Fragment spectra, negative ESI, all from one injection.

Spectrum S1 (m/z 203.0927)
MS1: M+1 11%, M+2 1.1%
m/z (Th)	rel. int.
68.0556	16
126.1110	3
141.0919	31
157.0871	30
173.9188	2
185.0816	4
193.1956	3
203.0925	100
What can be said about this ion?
The ion is C9H15O5-. RT 6.2 min. Energy setting: 30.

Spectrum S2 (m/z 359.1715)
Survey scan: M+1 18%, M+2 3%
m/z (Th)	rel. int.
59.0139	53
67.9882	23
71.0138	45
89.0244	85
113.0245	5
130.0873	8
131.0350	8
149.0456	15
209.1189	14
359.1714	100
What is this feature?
Likely formula C17H28O8 ([M-H]-, ion C17H27O8-). RT 6.1 min. Energy setting: 30.

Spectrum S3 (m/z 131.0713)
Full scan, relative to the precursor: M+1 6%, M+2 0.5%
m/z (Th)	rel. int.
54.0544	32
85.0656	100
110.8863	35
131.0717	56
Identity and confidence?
The ion is C6H11O3-. RT 6.2 min. Energy setting: 30.

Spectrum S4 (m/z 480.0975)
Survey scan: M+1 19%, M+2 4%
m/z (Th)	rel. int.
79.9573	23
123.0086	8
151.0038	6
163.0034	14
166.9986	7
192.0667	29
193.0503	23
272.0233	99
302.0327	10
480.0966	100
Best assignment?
Ion C21H22NO10S-; neutral C21H23NO10S, RDBE 11; structure open. RT 6.3 min. Energy setting: 30.

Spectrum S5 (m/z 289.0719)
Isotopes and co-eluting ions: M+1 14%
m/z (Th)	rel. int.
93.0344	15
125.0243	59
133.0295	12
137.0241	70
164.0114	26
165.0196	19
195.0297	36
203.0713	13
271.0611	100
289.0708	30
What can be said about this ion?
The ion is C15H13O6-. RT 6.2 min. Energy setting: 30.

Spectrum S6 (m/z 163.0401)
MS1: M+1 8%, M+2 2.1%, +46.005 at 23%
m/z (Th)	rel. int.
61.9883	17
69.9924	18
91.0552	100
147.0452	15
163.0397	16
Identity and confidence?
The ion is C9H7O3-. RT 6.1 min. Energy setting: 30.

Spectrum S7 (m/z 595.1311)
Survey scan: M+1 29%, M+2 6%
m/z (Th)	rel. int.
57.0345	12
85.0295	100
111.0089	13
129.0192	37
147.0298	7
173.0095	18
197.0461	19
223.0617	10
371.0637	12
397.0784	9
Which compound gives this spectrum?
Likely formula C26H28O16 ([M-H]-, ion C26H27O16-). Likely class: Organooxygen compounds. RT 6.3 min. Energy setting: 30.
Structure candidates for C26H28O16 [M-H]-, most likely first: COc1cc(C=CC(=O)OC(C(=O)O)C(O)C(O)C(OC(=O)c2cc(OC)c(O)c(OC)c2)C(=O)O)cc(OC)c1O (in silico) 0.12; other 0.88

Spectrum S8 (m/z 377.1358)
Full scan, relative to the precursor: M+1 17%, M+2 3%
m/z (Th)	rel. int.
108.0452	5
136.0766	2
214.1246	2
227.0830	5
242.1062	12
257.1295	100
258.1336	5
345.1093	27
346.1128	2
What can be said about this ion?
Best ion formula, uncertain: C18H21N2O7-. RT 6.3 min. Energy setting: 30.

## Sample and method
Mass spectrometer: Thermo Scientific Q Exactive Plus
